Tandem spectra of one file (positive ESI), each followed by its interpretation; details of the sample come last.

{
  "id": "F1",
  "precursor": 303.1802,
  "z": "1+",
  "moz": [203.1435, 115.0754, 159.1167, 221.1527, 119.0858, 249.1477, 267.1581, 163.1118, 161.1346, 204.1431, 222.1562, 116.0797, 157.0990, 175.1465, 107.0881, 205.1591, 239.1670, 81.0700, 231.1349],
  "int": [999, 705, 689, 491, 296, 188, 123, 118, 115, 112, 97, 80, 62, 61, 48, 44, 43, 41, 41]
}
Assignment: Likely formula C15H26O6 ([M+H]+, ion C15H27O6+). Class: Prenol lipids. Eluted at 2.7 min.

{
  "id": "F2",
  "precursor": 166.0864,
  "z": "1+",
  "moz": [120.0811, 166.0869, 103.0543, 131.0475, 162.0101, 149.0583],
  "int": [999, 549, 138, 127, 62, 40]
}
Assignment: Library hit: Phenylalanine; C9H11NO2; [M+H]+; NC(Cc1ccccc1)C(=O)O. Class: Organic acids and derivatives > Carboxylic acids and derivatives. Eluted at 0.5 min.

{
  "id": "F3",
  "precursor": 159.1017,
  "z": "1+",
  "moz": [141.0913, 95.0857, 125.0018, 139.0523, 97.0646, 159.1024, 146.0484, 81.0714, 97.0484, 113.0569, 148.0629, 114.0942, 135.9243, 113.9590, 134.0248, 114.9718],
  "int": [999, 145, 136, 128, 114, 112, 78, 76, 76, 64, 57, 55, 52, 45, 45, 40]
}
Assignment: Likely formula C8H14O3 ([M+H]+, ion C8H15O3+). Eluted at 1.1 min.

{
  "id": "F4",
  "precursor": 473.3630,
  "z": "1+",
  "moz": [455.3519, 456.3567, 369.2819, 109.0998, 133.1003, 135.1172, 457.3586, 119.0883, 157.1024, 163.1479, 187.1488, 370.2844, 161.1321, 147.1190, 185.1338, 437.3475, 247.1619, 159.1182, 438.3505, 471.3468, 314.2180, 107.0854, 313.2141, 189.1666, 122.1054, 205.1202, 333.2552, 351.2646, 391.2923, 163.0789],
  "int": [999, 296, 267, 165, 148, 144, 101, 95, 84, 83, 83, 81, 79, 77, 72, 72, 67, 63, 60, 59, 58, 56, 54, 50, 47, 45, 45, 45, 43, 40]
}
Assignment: Ion formula C30H49O4+; adduct and structure open. Eluted at 5.7 min.

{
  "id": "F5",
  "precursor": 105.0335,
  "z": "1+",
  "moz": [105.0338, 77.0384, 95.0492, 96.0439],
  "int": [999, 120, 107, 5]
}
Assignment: Ion formula C7H5O+; adduct and structure open. Eluted at 6.0 min.
Ranked candidates for C7H4O [M+H]+: bicyclo[3.1.0]hexa-1,3,5-triene-2-carbaldehyde, O=Cc1ccc2cc1-2: 14%; bicyclo[2.2.1]hepta-1(6),3,5-trien-2-one, O=C1C=C2C=C=C1C2: 7%; C=C1C=C=C=CC1=O: 7%; bicyclo[3.2.0]hepta-1,4,6-trien-3-one, O=c1cc2ccc-2c1: 4%; other: 68%

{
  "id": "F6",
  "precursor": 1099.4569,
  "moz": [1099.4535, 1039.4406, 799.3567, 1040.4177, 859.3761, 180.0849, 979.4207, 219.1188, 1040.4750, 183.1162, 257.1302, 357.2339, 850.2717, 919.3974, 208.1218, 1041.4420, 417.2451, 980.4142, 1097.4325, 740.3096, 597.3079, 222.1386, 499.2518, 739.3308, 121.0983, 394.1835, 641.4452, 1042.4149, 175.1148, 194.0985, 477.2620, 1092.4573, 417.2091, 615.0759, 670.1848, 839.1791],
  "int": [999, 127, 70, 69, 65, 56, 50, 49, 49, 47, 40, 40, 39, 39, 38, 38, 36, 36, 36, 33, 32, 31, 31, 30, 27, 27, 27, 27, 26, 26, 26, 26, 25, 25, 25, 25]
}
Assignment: No confident match or formula. Eluted at 5.4 min.

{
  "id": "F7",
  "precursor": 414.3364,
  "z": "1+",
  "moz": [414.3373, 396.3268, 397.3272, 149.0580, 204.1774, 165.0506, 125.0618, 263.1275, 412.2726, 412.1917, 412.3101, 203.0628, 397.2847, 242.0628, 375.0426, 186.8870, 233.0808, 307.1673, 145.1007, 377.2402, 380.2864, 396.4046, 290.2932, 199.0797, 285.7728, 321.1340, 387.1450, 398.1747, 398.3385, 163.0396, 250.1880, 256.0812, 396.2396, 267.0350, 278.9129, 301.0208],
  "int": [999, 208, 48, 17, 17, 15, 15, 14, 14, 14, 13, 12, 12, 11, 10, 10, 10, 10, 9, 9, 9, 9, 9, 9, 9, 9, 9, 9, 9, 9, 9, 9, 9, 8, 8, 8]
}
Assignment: Ion formula C27H44NO2+; adduct and structure open. Eluted at 3.7 min.
Ranked candidates for C27H43NO2 [M+H]+: CC(C)CCCC(C)C1CCC2C3CC(=O)C4=CNC(=O)CCC4(C)C3CCC12C: 5%; CC1CCC2N(C1)CC1C3CC4C(CC=C5CC(O)CCC54C)C3CCC1C2(C)O: 4%; Etioline, CC1CCC(C(C)C2C(O)CC3C4CC=C5CC(O)CCC5(C)C4CCC32C)=NC1: 3%; other: 88%

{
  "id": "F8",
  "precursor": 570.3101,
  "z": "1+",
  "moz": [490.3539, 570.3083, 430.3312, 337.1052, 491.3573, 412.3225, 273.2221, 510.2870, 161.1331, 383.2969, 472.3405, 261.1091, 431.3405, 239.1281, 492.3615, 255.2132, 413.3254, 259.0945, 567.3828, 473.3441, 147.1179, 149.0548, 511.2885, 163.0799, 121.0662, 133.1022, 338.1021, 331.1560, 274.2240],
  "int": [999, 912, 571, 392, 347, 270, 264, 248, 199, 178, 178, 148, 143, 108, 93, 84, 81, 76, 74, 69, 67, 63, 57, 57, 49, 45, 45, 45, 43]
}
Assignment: Likely formula C29H47NO8S ([M+H]+, ion C29H48NO8S+). Class: Steroids and steroid derivatives. Eluted at 4.0 min.

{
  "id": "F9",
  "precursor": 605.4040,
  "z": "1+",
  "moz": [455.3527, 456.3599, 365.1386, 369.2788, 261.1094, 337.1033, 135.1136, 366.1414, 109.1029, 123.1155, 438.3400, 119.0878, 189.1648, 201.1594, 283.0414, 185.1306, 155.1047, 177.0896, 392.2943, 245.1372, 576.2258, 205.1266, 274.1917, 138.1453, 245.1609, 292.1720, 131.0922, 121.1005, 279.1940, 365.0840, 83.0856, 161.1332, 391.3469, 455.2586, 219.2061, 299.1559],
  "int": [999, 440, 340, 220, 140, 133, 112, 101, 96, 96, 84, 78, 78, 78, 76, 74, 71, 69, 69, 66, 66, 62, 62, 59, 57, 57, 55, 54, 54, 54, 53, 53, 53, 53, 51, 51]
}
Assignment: Ion formula C35H57O8+; adduct and structure open. Eluted at 4.5 min.

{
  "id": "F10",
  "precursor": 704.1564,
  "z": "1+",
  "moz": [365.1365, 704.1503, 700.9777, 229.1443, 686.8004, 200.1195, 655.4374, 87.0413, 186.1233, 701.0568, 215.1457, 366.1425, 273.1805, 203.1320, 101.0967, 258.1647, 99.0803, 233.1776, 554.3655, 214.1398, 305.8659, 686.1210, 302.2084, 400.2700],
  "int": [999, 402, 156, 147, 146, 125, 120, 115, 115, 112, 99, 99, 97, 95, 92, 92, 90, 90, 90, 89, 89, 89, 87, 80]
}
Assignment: Ion C28H32F2N3O14S+; neutral C28H31F2N3O14S, RDBE 14; structure open. Eluted at 10.4 min.

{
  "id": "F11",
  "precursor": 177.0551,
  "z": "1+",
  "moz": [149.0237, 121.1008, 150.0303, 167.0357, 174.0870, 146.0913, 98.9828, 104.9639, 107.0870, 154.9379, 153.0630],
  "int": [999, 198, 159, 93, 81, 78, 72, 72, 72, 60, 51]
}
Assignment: Ion formula C10H9O3+; adduct and structure open. Eluted at 4.5 min.
Ranked candidates for C10H10O4 [M+H-H2O]+: Monoethyl phthalate, CCOC(=O)c1ccccc1C(=O)O: 42%; other: 58%

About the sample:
Organism or sample type: Homo sapiens
Acquired on: maXis
Study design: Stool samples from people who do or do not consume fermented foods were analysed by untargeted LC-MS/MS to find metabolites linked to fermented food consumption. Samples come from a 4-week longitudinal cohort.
Material: feces
Title: Danone fermentation study
MassIVE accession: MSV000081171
